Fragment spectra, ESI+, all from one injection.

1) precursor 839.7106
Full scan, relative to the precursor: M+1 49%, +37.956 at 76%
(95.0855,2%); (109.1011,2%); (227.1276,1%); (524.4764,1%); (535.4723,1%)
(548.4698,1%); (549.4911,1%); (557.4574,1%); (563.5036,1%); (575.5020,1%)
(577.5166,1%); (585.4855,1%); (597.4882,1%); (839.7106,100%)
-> Tentative composition C52H96NaO6+. RT = 12.1 min CE 35.
Annotated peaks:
839.7106 = C52H96NaO6+ precursor
563.5036 = C36H67O4+
557.4574 = C36H61O4+
535.4723 = C34H63O4+
227.1276 = C12H19O4+
109.1011 = C8H13+
95.0855 = C7H11+

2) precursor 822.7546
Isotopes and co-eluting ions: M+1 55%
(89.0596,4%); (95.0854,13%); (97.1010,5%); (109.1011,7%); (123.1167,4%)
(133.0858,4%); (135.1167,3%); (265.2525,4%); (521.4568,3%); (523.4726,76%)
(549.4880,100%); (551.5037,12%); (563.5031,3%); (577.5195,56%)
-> Lipid: TG 48:1 (C51H96O6, [M+NH4]+). RT = 12.3 min CE 35.
Annotated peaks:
577.5195 = C37H69O4+
551.5037 = C35H67O4+
549.4880 = C35H65O4+
523.4726 = C33H63O4+
123.1167 = C9H15+
109.1011 = C8H13+
97.1010 = C7H13+
95.0854 = C7H11+

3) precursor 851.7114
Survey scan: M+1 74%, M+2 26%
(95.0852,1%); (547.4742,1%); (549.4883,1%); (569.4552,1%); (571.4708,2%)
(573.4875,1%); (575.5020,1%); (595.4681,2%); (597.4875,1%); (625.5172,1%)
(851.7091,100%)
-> Likely formula C53H96O6 ([M+Na]+, ion C53H96NaO6+). Likely class: Glycerolipids. Estimated probability 0.93. RT = 12.1 min CE 35.
Annotated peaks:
851.7091 = C53H96NaO6+ precursor
595.4681 = C37H64NaO4+
549.4883 = C35H65O4+
547.4742 = C35H63O4+
95.0852 = C7H11+

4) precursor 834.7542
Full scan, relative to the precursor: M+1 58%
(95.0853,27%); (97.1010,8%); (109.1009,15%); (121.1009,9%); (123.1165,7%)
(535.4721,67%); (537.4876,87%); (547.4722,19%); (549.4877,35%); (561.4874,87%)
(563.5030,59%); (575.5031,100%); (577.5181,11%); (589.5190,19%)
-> triacylglycerol; TG 49:2; C52H96O6; [M+NH4]+. RT = 12.2 min CE 35.
Annotated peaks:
589.5190 = C38H69O4+
577.5181 = C37H69O4+
575.5031 = C37H67O4+
563.5030 = C36H67O4+
561.4874 = C36H65O4+
549.4877 = C35H65O4+
547.4722 = C35H63O4+
537.4876 = C34H65O4+
535.4721 = C34H63O4+
123.1165 = C9H15+
109.1009 = C8H13+
97.1010 = C7H13+
95.0853 = C7H11+

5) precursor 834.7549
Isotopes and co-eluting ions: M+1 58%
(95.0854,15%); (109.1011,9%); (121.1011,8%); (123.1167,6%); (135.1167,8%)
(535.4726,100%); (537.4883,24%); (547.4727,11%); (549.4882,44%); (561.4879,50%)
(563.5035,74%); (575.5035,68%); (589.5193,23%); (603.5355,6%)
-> triacylglycerol; TG 49:2; C52H96O6; [M+NH4]+. RT = 12.1 min CE 35.
Annotated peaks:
603.5355 = C39H71O4+
589.5193 = C38H69O4+
575.5035 = C37H67O4+
563.5035 = C36H67O4+
561.4879 = C36H65O4+
549.4882 = C35H65O4+
547.4727 = C35H63O4+
537.4883 = C34H65O4+
535.4726 = C34H63O4+
135.1167 = C10H15+
123.1167 = C9H15+
109.1011 = C8H13+
95.0854 = C7H11+

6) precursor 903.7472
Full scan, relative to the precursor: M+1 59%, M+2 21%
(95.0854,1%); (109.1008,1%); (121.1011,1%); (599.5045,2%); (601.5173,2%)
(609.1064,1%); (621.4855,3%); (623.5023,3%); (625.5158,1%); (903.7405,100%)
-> Likely formula C57H100O6 ([M+Na]+, ion C57H100NaO6+). Likely class: Glycerolipids. Estimated probability 0.94. RT = 12.1 min CE 35.
Annotated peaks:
903.7405 = C57H100NaO6+ precursor
599.5045 = C39H67O4+
109.1008 = C8H13+
95.0854 = C7H11+

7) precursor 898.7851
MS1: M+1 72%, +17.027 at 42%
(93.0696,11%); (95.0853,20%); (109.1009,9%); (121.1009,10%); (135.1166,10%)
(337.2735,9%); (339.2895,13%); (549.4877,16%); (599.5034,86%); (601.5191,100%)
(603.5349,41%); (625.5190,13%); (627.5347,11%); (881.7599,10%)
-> Lipid: TG 54:5 (C57H100O6, [M+NH4]+). RT = 12.2 min CE 35.
Annotated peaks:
881.7599 = C57H101O6+ (NH3 lost)
627.5347 = C41H71O4+
625.5190 = C41H69O4+
603.5349 = C39H71O4+
601.5191 = C39H69O4+
599.5034 = C39H67O4+
549.4877 = C35H65O4+
339.2895 = C21H39O3+
337.2735 = C21H37O3+
135.1166 = C10H15+
109.1009 = C8H13+
95.0853 = C7H11+
93.0696 = C7H9+

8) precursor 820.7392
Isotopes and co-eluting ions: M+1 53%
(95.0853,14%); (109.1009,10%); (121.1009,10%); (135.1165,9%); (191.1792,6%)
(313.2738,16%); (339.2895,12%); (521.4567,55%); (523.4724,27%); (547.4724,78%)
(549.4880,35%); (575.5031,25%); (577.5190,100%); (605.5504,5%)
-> Lipid: TG 48:2 (C51H94O6, [M+NH4]+). Only the total of carbons and double bonds is known. RT = 12.1 min CE 35.
Annotated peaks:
605.5504 = C39H73O4+
577.5190 = C37H69O4+
575.5031 = C37H67O4+
549.4880 = C35H65O4+
547.4724 = C35H63O4+
523.4724 = C33H63O4+
521.4567 = C33H61O4+
339.2895 = C21H39O3+
313.2738 = C19H37O3+
191.1792 = C14H23+
135.1165 = C10H15+
109.1009 = C8H13+
95.0853 = C7H11+

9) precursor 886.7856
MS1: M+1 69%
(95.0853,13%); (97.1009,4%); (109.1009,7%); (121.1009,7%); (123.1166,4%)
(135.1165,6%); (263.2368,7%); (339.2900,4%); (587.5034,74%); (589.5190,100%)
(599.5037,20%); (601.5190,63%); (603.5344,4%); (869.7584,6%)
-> [M+NH4]+ of TG 53:4, C56H100O6 (rule-based lipid annotation). RT = 12.3 min CE 35.
Annotated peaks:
869.7584 = C56H101O6+ (NH3 lost)
601.5190 = C39H69O4+
599.5037 = C39H67O4+
589.5190 = C38H69O4+
587.5034 = C38H67O4+
263.2368 = C18H31O+
135.1165 = C10H15+
109.1009 = C8H13+
95.0853 = C7H11+

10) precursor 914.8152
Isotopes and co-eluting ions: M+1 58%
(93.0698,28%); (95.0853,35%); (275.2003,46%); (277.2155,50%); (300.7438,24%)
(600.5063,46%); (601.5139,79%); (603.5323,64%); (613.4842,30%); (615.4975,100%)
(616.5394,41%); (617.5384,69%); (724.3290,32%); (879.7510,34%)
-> Composition C58H108NO6+; not identified further. Likely class: Glycerolipids. Estimated probability 0.96. RT = 12.3 min CE 35.
Annotated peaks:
617.5384 = C39H71NO4+•
616.5394 = C40H72O4+•
615.4975 = C39H67O5+
603.5323 = C39H71O4+
277.2155 = C18H29O2+
275.2003 = C18H27O2+
95.0853 = C7H11+
93.0698 = C7H9+

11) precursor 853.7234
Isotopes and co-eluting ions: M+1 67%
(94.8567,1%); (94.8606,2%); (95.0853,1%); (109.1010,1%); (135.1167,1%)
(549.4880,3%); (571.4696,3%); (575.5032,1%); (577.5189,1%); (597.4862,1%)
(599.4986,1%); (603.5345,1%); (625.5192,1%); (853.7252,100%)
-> Likely formula C53H98O6 ([M+Na]+, ion C53H98NaO6+). Likely class: Glycerolipids. Estimated probability 0.90. RT = 12.3 min CE 35.
Annotated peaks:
853.7252 = C53H98NaO6+ precursor
625.5192 = C39H70NaO4+
599.4986 = C37H68NaO4+
597.4862 = C37H66NaO4+
549.4880 = C35H65O4+
135.1167 = C10H15+
109.1010 = C8H13+
95.0853 = C7H11+

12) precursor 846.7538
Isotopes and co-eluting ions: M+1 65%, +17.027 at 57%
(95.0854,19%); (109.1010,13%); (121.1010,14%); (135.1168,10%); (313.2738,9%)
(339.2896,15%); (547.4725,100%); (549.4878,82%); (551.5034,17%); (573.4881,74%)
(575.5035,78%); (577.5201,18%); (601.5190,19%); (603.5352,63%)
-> Level 3: TG 50:3 | C53H96O6 | [M+NH4]+. RT = 12.2 min CE 35.
Annotated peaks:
603.5352 = C39H71O4+
601.5190 = C39H69O4+
577.5201 = C37H69O4+
575.5035 = C37H67O4+
573.4881 = C37H65O4+
551.5034 = C35H67O4+
549.4878 = C35H65O4+
547.4725 = C35H63O4+
339.2896 = C21H39O3+
313.2738 = C19H37O3+
135.1168 = C10H15+
109.1010 = C8H13+
95.0854 = C7H11+

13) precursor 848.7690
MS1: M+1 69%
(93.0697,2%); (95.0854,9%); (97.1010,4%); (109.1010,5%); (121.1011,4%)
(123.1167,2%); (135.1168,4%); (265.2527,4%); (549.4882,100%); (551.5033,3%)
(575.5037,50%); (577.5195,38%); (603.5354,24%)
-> [M+NH4]+ of TG 50:2, C53H98O6 (rule-based lipid annotation). RT = 12.3 min CE 35.
Annotated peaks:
603.5354 = C39H71O4+
577.5195 = C37H69O4+
575.5037 = C37H67O4+
549.4882 = C35H65O4+
265.2527 = C18H33O+
135.1168 = C10H15+
109.1010 = C8H13+
97.1010 = C7H13+
95.0854 = C7H11+

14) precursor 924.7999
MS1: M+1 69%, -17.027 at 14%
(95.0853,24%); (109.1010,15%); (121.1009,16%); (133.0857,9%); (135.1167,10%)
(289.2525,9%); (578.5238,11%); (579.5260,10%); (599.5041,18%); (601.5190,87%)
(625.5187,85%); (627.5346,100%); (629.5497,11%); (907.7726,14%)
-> Lipid: TG 56:6 (C59H102O6, [M+NH4]+). RT = 12.1 min CE 35.
Annotated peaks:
907.7726 = C59H103O6+ (NH3 lost)
629.5497 = C41H73O4+
627.5346 = C41H71O4+
625.5187 = C41H69O4+
601.5190 = C39H69O4+
599.5041 = C39H67O4+
289.2525 = C20H33O+
135.1167 = C10H15+
109.1010 = C8H13+
95.0853 = C7H11+

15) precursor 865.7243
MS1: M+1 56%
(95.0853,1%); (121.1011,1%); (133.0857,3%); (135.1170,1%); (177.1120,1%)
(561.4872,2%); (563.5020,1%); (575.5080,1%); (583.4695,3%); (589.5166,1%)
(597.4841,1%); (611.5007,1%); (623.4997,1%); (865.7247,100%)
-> Likely formula C54H98O6 ([M+Na]+, ion C54H98NaO6+). Likely class: Glycerolipids. Estimated probability 0.97. RT = 12.2 min CE 35.
Annotated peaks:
865.7247 = C54H98NaO6+ precursor
623.4997 = C39H68NaO4+
135.1170 = C10H15+
95.0853 = C7H11+

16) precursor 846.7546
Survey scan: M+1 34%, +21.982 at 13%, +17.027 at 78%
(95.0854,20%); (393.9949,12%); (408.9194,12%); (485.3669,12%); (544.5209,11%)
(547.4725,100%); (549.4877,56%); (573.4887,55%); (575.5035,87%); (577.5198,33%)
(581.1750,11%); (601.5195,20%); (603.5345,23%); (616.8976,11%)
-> [M+NH4]+ of TG 50:3, C53H96O6 (rule-based lipid annotation). RT = 12.3 min CE 35.
Annotated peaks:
603.5345 = C39H71O4+
601.5195 = C39H69O4+
577.5198 = C37H69O4+
575.5035 = C37H67O4+
573.4887 = C37H65O4+
549.4877 = C35H65O4+
547.4725 = C35H63O4+
544.5209 = C37H68O2+•
95.0854 = C7H11+

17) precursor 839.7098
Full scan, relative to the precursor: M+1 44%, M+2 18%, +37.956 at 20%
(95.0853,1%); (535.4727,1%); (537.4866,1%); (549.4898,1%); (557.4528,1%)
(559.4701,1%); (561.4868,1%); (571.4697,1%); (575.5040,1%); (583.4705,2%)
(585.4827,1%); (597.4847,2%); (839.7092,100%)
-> Likely formula C52H96O6 ([M+Na]+, ion C52H96NaO6+). Likely class: Glycerolipids. Estimated probability 0.96. RT = 12.2 min CE 35.
Annotated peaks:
839.7092 = C52H96NaO6+ precursor
597.4847 = C37H66NaO4+
585.4827 = C36H66NaO4+
583.4705 = C36H64NaO4+
575.5040 = C37H67O4+
549.4898 = C35H65O4+
535.4727 = C34H63O4+
95.0853 = C7H11+

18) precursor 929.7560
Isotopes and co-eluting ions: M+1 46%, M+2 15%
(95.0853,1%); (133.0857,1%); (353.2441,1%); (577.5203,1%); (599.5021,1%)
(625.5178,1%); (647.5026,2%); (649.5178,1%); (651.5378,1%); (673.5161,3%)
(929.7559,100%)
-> Likely formula C59H102O6 ([M+Na]+, ion C59H102NaO6+). Likely class: Glycerolipids. Estimated probability 0.97. RT = 12.3 min CE 35.
Annotated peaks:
929.7559 = C59H102NaO6+ precursor
673.5161 = C43H70NaO4+
577.5203 = C37H69O4+
353.2441 = C22H34NaO2+
95.0853 = C7H11+

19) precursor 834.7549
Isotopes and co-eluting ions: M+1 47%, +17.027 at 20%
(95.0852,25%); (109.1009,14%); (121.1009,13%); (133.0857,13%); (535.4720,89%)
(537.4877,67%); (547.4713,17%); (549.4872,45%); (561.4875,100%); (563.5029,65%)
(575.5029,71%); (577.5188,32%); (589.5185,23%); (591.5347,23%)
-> triacylglycerol; TG 49:2; C52H96O6; [M+NH4]+. RT = 12.3 min CE 35.
Annotated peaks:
591.5347 = C38H71O4+
589.5185 = C38H69O4+
577.5188 = C37H69O4+
575.5029 = C37H67O4+
563.5029 = C36H67O4+
561.4875 = C36H65O4+
549.4872 = C35H65O4+
547.4713 = C35H63O4+
537.4877 = C34H65O4+
535.4720 = C34H63O4+
109.1009 = C8H13+
95.0852 = C7H11+

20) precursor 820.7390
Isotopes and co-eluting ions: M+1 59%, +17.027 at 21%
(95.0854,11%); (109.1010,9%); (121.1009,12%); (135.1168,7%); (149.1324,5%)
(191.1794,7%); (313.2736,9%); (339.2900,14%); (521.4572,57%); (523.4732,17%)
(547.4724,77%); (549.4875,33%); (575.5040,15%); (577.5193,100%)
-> Level 3: TG 48:2 | C51H94O6 | [M+NH4]+. RT = 12.1 min CE 35.
Annotated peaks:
577.5193 = C37H69O4+
575.5040 = C37H67O4+
549.4875 = C35H65O4+
547.4724 = C35H63O4+
523.4732 = C33H63O4+
521.4572 = C33H61O4+
339.2900 = C21H39O3+
313.2736 = C19H37O3+
191.1794 = C14H23+
149.1324 = C11H17+
135.1168 = C10H15+
109.1010 = C8H13+
95.0854 = C7H11+

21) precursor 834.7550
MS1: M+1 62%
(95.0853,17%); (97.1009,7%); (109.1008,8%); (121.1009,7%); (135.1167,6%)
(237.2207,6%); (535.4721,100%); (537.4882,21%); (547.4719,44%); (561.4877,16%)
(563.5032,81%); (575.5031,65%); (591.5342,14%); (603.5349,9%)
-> [M+NH4]+ of TG 49:2, C52H96O6 (rule-based lipid annotation). RT = 12.1 min CE 35.
Annotated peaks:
603.5349 = C39H71O4+
591.5342 = C38H71O4+
575.5031 = C37H67O4+
563.5032 = C36H67O4+
561.4877 = C36H65O4+
547.4719 = C35H63O4+
537.4882 = C34H65O4+
535.4721 = C34H63O4+
237.2207 = C16H29O+
135.1167 = C10H15+
109.1008 = C8H13+
97.1009 = C7H13+
95.0853 = C7H11+

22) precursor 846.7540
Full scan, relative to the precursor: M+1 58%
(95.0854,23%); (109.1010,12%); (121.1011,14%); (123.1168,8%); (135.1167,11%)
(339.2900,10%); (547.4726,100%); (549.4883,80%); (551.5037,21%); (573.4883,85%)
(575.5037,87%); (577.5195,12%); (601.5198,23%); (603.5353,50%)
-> [M+NH4]+ of TG 50:3, C53H96O6 (rule-based lipid annotation). RT = 12.1 min CE 35.
Annotated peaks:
603.5353 = C39H71O4+
601.5198 = C39H69O4+
577.5195 = C37H69O4+
575.5037 = C37H67O4+
573.4883 = C37H65O4+
551.5037 = C35H67O4+
549.4883 = C35H65O4+
547.4726 = C35H63O4+
339.2900 = C21H39O3+
135.1167 = C10H15+
123.1168 = C9H15+
109.1010 = C8H13+
95.0854 = C7H11+

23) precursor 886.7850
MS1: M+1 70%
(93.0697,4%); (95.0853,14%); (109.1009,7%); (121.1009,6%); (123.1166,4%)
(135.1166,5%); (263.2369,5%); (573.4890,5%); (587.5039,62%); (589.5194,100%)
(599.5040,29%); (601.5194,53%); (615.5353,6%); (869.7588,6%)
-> Level 3: TG 53:4 | C56H100O6 | [M+NH4]+. RT = 12.2 min CE 35.
Annotated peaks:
869.7588 = C56H101O6+ (NH3 lost)
615.5353 = C40H71O4+
601.5194 = C39H69O4+
599.5040 = C39H67O4+
589.5194 = C38H69O4+
587.5039 = C38H67O4+
573.4890 = C37H65O4+
263.2369 = C18H31O+
135.1166 = C10H15+
123.1166 = C9H15+
109.1009 = C8H13+
95.0853 = C7H11+
93.0697 = C7H9+

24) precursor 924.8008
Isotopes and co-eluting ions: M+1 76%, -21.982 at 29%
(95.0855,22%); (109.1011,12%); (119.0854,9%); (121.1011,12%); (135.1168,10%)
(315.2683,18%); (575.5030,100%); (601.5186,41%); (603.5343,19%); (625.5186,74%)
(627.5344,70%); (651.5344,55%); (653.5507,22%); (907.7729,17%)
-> Lipid: TG 56:6 (C59H102O6, [M+NH4]+). Only the total of carbons and double bonds is known. RT = 12.2 min CE 35.
Annotated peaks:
907.7729 = C59H103O6+ (NH3 lost)
653.5507 = C43H73O4+
651.5344 = C43H71O4+
627.5344 = C41H71O4+
625.5186 = C41H69O4+
603.5343 = C39H71O4+
601.5186 = C39H69O4+
575.5030 = C37H67O4+
315.2683 = C22H35O+
135.1168 = C10H15+
119.0854 = C9H11+
109.1011 = C8H13+
95.0855 = C7H11+

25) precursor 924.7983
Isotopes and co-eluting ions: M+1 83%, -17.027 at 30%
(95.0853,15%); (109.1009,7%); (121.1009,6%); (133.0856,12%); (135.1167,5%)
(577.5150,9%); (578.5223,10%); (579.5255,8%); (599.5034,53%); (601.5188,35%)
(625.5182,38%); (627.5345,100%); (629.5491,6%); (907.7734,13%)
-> Level 3: TG 56:6 | C59H102O6 | [M+NH4]+. RT = 12.1 min CE 35.
Annotated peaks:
907.7734 = C59H103O6+ (NH3 lost)
629.5491 = C41H73O4+
627.5345 = C41H71O4+
625.5182 = C41H69O4+
601.5188 = C39H69O4+
599.5034 = C39H67O4+
135.1167 = C10H15+
109.1009 = C8H13+
95.0853 = C7H11+

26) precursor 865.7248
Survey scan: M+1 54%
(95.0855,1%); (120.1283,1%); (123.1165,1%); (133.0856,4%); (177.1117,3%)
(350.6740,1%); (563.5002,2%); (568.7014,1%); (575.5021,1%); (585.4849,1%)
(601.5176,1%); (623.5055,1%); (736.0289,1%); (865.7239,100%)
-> Tentative composition C54H98NaO6+. RT = 12.3 min CE 35.
Annotated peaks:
865.7239 = C54H98NaO6+ precursor
123.1165 = C9H15+
95.0855 = C7H11+

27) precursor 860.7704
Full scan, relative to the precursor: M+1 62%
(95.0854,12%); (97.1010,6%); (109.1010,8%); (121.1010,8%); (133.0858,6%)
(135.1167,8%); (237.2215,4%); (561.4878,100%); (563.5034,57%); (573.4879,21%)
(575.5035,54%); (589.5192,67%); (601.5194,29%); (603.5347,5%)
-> Level 3: TG 51:3 | C54H98O6 | [M+NH4]+. RT = 12.1 min CE 35.
Annotated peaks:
603.5347 = C39H71O4+
601.5194 = C39H69O4+
589.5192 = C38H69O4+
575.5035 = C37H67O4+
573.4879 = C37H65O4+
563.5034 = C36H67O4+
561.4878 = C36H65O4+
135.1167 = C10H15+
109.1010 = C8H13+
97.1010 = C7H13+
95.0854 = C7H11+

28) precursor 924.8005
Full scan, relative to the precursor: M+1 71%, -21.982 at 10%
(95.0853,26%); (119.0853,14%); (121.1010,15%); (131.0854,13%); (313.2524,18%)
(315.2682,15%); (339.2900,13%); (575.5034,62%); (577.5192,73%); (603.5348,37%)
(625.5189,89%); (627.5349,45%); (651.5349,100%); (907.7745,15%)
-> Level 3: TG 56:6 | C59H102O6 | [M+NH4]+. RT = 12.3 min CE 35.
Annotated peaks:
907.7745 = C59H103O6+ (NH3 lost)
651.5349 = C43H71O4+
627.5349 = C41H71O4+
625.5189 = C41H69O4+
603.5348 = C39H71O4+
577.5192 = C37H69O4+
575.5034 = C37H67O4+
339.2900 = C21H39O3+
315.2682 = C22H35O+
313.2524 = C22H33O+
131.0854 = C10H11+
119.0853 = C9H11+
95.0853 = C7H11+

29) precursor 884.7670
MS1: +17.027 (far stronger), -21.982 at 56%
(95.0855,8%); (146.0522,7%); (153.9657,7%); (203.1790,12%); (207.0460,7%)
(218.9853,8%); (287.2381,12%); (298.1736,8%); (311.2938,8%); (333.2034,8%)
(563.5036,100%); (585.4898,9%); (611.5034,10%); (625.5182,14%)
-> [M+NH4]+ of TG 53:5, C56H98O6 (rule-based lipid annotation). RT = 12.1 min CE 35.
Annotated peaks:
625.5182 = C41H69O4+
611.5034 = C40H67O4+
585.4898 = C38H65O4+
563.5036 = C36H67O4+
311.2938 = C20H39O2+
287.2381 = C20H31O+
203.1790 = C15H23+
95.0855 = C7H11+

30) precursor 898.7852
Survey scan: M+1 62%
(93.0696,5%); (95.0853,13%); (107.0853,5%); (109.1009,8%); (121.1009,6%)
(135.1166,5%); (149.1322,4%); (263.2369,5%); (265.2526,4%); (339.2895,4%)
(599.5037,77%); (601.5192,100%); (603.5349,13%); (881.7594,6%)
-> triacylglycerol; TG 54:5; C57H100O6; [M+NH4]+. RT = 12.1 min CE 35.
Annotated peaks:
881.7594 = C57H101O6+ (NH3 lost)
603.5349 = C39H71O4+
601.5192 = C39H69O4+
599.5037 = C39H67O4+
263.2369 = C18H31O+
135.1166 = C10H15+
109.1009 = C8H13+
107.0853 = C8H11+
95.0853 = C7H11+
93.0696 = C7H9+

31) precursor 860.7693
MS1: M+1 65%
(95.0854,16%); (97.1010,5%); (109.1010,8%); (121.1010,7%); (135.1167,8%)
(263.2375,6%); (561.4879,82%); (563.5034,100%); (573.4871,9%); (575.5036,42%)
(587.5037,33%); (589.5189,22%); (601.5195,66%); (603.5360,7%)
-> [M+NH4]+ of TG 51:3, C54H98O6 (rule-based lipid annotation). Sum composition; the individual chains are not resolved. RT = 12.3 min CE 35.
Annotated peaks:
603.5360 = C39H71O4+
601.5195 = C39H69O4+
589.5189 = C38H69O4+
587.5037 = C38H67O4+
575.5036 = C37H67O4+
573.4871 = C37H65O4+
563.5034 = C36H67O4+
561.4879 = C36H65O4+
263.2375 = C18H31O+
135.1167 = C10H15+
109.1010 = C8H13+
97.1010 = C7H13+
95.0854 = C7H11+

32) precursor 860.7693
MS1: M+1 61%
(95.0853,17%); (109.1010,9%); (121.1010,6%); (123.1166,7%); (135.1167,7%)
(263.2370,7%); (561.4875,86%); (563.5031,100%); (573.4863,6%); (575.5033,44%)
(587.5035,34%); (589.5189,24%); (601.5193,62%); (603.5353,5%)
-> [M+NH4]+ of TG 51:3, C54H98O6 (rule-based lipid annotation). RT = 12.2 min CE 35.
Annotated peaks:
603.5353 = C39H71O4+
601.5193 = C39H69O4+
589.5189 = C38H69O4+
587.5035 = C38H67O4+
575.5033 = C37H67O4+
573.4863 = C37H65O4+
563.5031 = C36H67O4+
561.4875 = C36H65O4+
263.2370 = C18H31O+
135.1167 = C10H15+
123.1166 = C9H15+
109.1010 = C8H13+
95.0853 = C7H11+

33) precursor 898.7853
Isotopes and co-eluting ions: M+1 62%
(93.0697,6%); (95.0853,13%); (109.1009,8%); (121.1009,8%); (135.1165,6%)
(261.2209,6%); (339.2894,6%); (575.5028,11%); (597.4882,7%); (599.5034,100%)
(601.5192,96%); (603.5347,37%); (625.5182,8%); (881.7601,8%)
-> triacylglycerol; TG 54:5; C57H100O6; [M+NH4]+. RT = 12.2 min CE 35.
Annotated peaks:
881.7601 = C57H101O6+ (NH3 lost)
625.5182 = C41H69O4+
603.5347 = C39H71O4+
601.5192 = C39H69O4+
599.5034 = C39H67O4+
597.4882 = C39H65O4+
575.5028 = C37H67O4+
339.2894 = C21H39O3+
261.2209 = C18H29O+
135.1165 = C10H15+
109.1009 = C8H13+
95.0853 = C7H11+
93.0697 = C7H9+

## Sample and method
Sample origin: Homo sapiens
Acquired on: Obitrap ID-X Tribrid
Run details: method: reversed-phase C18, positive ESI, lipidomics; clinical group: deceased body donor; time: 2-10 days (fresh, pre-placement); decomposition stage: Fresh; material: tibial bone
Study: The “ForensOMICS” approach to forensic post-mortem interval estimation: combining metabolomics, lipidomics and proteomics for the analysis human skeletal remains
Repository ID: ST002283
